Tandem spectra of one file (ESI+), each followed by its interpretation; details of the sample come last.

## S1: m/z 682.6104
369.3512 100 C27H45+
367.3351 23 C27H43+
647.5735 18 C45H75O2+ (H2O + NH3 lost)
682.6140 4 precursor
279.2317 2
Best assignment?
Lipid CE 18:2;O (C45H76O3, [M+NH4]+); chains and positions are not fixed. RT = 558 s

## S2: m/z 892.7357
892.7361 100 precursor
597.4875 27 C39H65O4+
875.7111 16 C57H95O6+ (NH3 lost)
595.4709 15 C39H63O4+
599.5008 9 C39H67O4+
573.4863 6 C37H65O4+
571.4698 4 C37H63O4+
619.5287 3 C39H71O5+
337.2735 3 C21H37O3+
621.4921 3
261.2218 2 C18H29O+
577.5170 2 C37H69O4+
857.6979 2 C57H93O5+ (H2O + NH3 lost)
593.5097 1
593.4575 1 C39H61O4+
335.2589 1
243.2115 1
259.2051 1
623.5038 1
263.2365 1
311.2580 1
What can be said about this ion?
[M+NH4]+ of TG 54:8, C57H94O6 (rule-based lipid annotation). Only the total of carbons and double bonds is known. RT = 585 s

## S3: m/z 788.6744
788.6718 100 precursor
493.4225 20 C31H57O4+
491.4065 13 C31H55O4+
571.4728 10 C37H63O4+
517.4225 8 C33H57O4+
771.6476 8 C49H87O6+ (NH3 lost)
599.5045 8 C39H67O4+
573.4856 5 C37H65O4+
184.0741 5
489.3947 4 C31H53O4+
545.4516 4
543.4366 3
601.5123 3
519.4333 3
261.2234 1
547.4643 1
753.6522 1
753.6266 1
521.4476 1
515.4057 1
243.2066 1
311.2661 1
257.2107 1 C15H29O3+
575.4989 1
185.0769 1
263.2360 1
508.5031 1
339.2884 1
What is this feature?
Level 3: TG 46:4 | C49H86O6 | [M+NH4]+. RT = 566 s

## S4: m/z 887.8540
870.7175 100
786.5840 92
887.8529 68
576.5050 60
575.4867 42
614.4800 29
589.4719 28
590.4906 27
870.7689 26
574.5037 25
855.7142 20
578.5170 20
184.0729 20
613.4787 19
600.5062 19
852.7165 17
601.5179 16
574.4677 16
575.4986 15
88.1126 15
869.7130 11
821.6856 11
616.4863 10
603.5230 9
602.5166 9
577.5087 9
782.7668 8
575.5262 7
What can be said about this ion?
Not annotated. RT = 571 s

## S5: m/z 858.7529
547.4714 100 C35H63O4+
549.4855 43 C35H65O4+
841.6902 28
575.5029 24 C37H67O4+
855.9496 5
613.4717 4
561.4453 4
571.4707 4
184.0739 4
823.6772 4
599.5064 3
775.5404 3
313.2700 3
763.4977 3
599.4836 3
793.5607 3
88.1128 2
601.5306 2
763.5334 2
587.4468 2
559.4327 2
613.4968 2
Best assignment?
[M+NH4]+ of TG 51:4, C54H96O6 (rule-based lipid annotation). RT = 570 s

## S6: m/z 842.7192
842.7208 100 precursor
545.4559 39 C35H61O4+
599.5022 19 C39H67O4+
825.6945 18 C53H93O6+ (NH3 lost)
547.4720 18 C35H63O4+
571.4718 12 C37H63O4+
597.4865 12 C39H65O4+
601.5176 6 C39H69O4+
573.4862 5 C37H65O4+
543.4407 5 C35H59O4+
807.6829 2 C53H91O5+ (H2O + NH3 lost)
261.2213 2 C18H29O+
519.4409 1
263.2373 1
337.2733 1
Identity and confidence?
Level 3: TG 50:5 | C53H92O6 | [M+NH4]+. RT = 585 s

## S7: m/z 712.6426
712.6437 100 precursor
495.4383 61 C31H59O4+
439.3772 45 C27H51O4+
467.4076 27 C29H55O4+
523.4713 13 C33H63O4+
551.4983 13
411.3454 7 C25H47O4+
369.3527 3 C27H45+
579.5306 3
183.1725 2
Which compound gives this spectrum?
Lipid: TG 40:0 (C43H82O6, [M+NH4]+). Only the total of carbons and double bonds is known. RT = 572 s

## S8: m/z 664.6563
646.6470 100 C43H84NO2+ (H2O lost)
278.2842 50 C19H36N+
664.6568 22 precursor
628.6336 13
296.2954 8 C19H38NO+
266.2852 5 C18H36N+
264.2683 3
616.6382 3
What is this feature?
Ion C43H86NO3+, likely [M+H]+ of C43H85NO3; structure open. Likely class: Sphingolipids. RT = 543 s

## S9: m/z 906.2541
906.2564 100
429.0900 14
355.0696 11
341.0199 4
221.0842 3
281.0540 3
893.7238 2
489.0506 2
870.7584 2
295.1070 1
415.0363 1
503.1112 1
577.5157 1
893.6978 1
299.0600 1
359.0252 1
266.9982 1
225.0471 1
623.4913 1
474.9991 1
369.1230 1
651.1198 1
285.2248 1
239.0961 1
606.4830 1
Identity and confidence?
No annotation. RT = 565 s

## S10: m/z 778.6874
778.6848 100 precursor
743.6198 25
481.4234 12 C30H57O4+
507.4379 11 C32H59O4+
561.4855 11 C36H65O4+
519.4387 10 C33H59O4+
521.4550 8 C33H61O4+
479.4085 6 C30H55O4+
761.6299 6
577.5171 6 C37H69O4+
535.4731 6 C34H63O4+
505.4265 5 C32H57O4+
533.4555 5 C34H61O4+
473.3272 5
491.3418 5
549.4894 3 C35H65O4+
563.5045 3 C36H67O4+
237.0428 3
493.4229 3 C31H57O4+
575.5008 3 C37H67O4+
547.4744 3 C35H63O4+
221.0467 2
522.5221 2 C34H68NO2+
479.2993 2
491.4070 1 C31H55O4+
495.4261 1
507.3362 1
725.6085 1
Best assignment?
[M+NH4]+ of TG 45:2, C48H88O6 (rule-based lipid annotation). RT = 587 s

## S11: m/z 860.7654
549.4858 100 C35H65O4+
843.7059 16
577.5202 6 C37H69O4+
575.5018 4 C37H67O4+
547.4734 3
601.5164 3
88.1128 3
573.4879 2
What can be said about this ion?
Ion C54H102NO6+, likely [M+NH4]+ of C54H98O6; structure open. Likely class: Glycerolipids. RT = 583 s

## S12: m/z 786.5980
786.5980 100 precursor
184.0726 18 C5H15NO4P+
597.4839 1 C32H70O7P+
599.5085 1
491.4071 1 C31H55O4+
784.0822 1
769.6237 1
769.6485 1
489.3868 1
784.1430 1
Which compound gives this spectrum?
Lipid: PC 36:2 (C44H84NO8P, [M+H]+). RT = 550 s

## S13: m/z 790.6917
790.6891 100 precursor
493.4244 49 C31H57O4+
573.4877 29 C37H65O4+
519.4401 28 C33H59O4+
545.4548 15 C35H61O4+
491.4089 14 C31H55O4+
601.5166 12 C39H69O4+
547.4709 12 C35H63O4+
575.5011 8 C37H67O4+
773.6630 7 C49H89O6+ (NH3 lost)
517.4258 6 C33H57O4+
521.4586 3 C33H61O4+
495.4398 3 C31H59O4+
263.2381 1
755.6555 1
What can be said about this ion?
triacylglycerol; TG 46:3; C49H88O6; [M+NH4]+. Only the total of carbons and double bonds is known. RT = 579 s

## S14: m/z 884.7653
573.4866 100 C37H65O4+
575.5038 41 C37H67O4+
867.7075 23
601.5158 7 C39H69O4+
613.4764 4
599.4990 4
88.1136 3
587.4665 3
625.5180 2
571.4748 2
849.7000 2
Which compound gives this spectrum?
Level 3: TG 53:5 | C56H98O6 | [M+NH4]+. Only the total of carbons and double bonds is known. RT = 573 s

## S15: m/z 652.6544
634.6458 100 C42H84NO2+ (H2O lost)
652.6551 88 precursor
284.2952 12 C18H38NO+
368.3860 6
266.2842 5 C18H36N+
616.6378 5 C42H82NO+ (2 H2O lost)
302.3057 4 C18H40NO2+
264.2704 2
Which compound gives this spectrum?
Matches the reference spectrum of Cer 42:0;O2: C42H85NO3, ion [M+H]+. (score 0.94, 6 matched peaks). RT = 543 s

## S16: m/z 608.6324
608.6324 100 precursor
590.6217 31 C40H80NO+ (H2O lost)
268.2988 28 C18H38N+
340.3566 15 C22H46NO+
286.3135 6
588.7463 1
97.1052 1
71.0886 1
85.1017 1
591.3466 1
151.1527 1
311.3039 1
Best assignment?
Ion C40H82NO2+, likely [M+H]+ of C40H81NO2; structure open. Likely class: Fatty Acyls. RT = 538 s.
Chance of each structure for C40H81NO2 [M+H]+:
- N-[(2S,3R)-3-hydroxyoctadecan-2-yl]docosanamide, CCCCCCCCCCCCCCCCCCCCCC(=O)NC(C)C(O)CCCCCCCCCCCCCCC, p=0.30
- CCCCCCCCCCCCCCCCCCCCCC(=O)NC(CO)CCCCCCCCCCCCCCCC (in silico), p=0.05
- something else, p=0.65

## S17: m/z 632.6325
632.6296 100 precursor
264.2677 47 C18H34N+
614.6165 11
282.2778 8 C18H36NO+
252.2678 4 C17H34N+
602.6175 3
368.3865 2
Which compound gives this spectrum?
The ion is C42H82NO2+. Likely class: Sphingolipids. RT = 536 s

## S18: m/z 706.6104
369.3515 100 C27H45+
671.5740 28 C47H75O2+ (H2O + NH3 lost)
367.3337 11
706.6113 10 precursor
303.2306 4 C20H31O2+
243.2116 2
257.2240 2
147.1177 2
161.1336 2
Identity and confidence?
Lipid CE 20:4;O (C47H76O3, [M+NH4]+); chains and positions are not fixed. RT = 558 s

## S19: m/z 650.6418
632.6331 100 C42H82NO2+ (H2O lost)
264.2689 57 C18H34N+
650.6416 18 precursor
614.6207 14 C42H80NO+ (2 H2O lost)
282.2793 10 C18H36NO+
252.2686 5 C17H34N+
602.6204 3
278.2847 2
What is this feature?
Head-group and chain ions give ceramide: Cer 18:1;O2/24:0, C42H83NO3, [M+H]+. RT = 534 s

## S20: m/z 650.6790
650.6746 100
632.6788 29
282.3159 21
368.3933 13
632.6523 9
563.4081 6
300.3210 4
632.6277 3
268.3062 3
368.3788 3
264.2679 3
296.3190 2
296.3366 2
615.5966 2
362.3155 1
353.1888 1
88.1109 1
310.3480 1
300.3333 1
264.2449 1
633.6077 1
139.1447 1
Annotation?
Unassigned. RT = 569 s

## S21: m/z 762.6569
762.6581 100 precursor
467.4076 16 C29H55O4+
465.3968 12 C29H53O4+
545.4596 11 C35H61O4+
575.5019 11 C37H67O4+
517.4269 9 C33H57O4+
463.3802 8 C29H51O4+
489.3923 8 C31H53O4+
491.4063 6
547.4676 6
601.5173 6 C39H69O4+
184.0739 5
573.4847 4 C37H65O4+
519.4423 3 C33H59O4+
745.6536 3 C47H87NO5+•
727.6152 2
493.4161 2
745.6092 2
261.2199 1 C18H29O+
702.5726 1
521.4545 1 C33H61O4+
243.2085 1
185.0753 1
257.2070 1
603.5359 1 C39H71O4+
263.2354 1 C18H31O+
760.2380 1
163.1491 1 C12H19+
Annotation?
Lipid: TG 44:3 (C47H84O6, [M+NH4]+). Sum composition; the individual chains are not resolved. RT = 564 s

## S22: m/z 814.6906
814.6891 100 precursor
519.4416 24 C33H59O4+
597.4851 15 C39H65O4+
517.4244 14 C33H57O4+
797.6649 12 C51H89O6+ (NH3 lost)
521.4551 7 C33H61O4+
599.5025 5 C39H67O4+
543.4393 3 C35H59O4+
571.4756 3 C37H63O4+
515.4080 2 C33H55O4+
569.4545 2 C37H61O4+
573.4838 2
261.2217 2 C18H29O+
779.6590 2 C51H87O5+ (H2O + NH3 lost)
337.2723 2 C21H37O3+
243.2127 2
493.4220 1
184.0737 1
257.2112 1 C15H29O3+
545.4540 1 C35H61O4+
541.4244 1 C35H57O4+
601.5181 1 C39H69O4+
263.2385 1
547.4742 1
259.2063 1
575.4947 1
163.1486 1
197.0791 1
Annotation?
Level 3: TG 48:5 | C51H88O6 | [M+NH4]+. Only the total of carbons and double bonds is known. RT = 572 s

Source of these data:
Species: Homo sapiens
This injection: clinical group: control; material: plasma
Project: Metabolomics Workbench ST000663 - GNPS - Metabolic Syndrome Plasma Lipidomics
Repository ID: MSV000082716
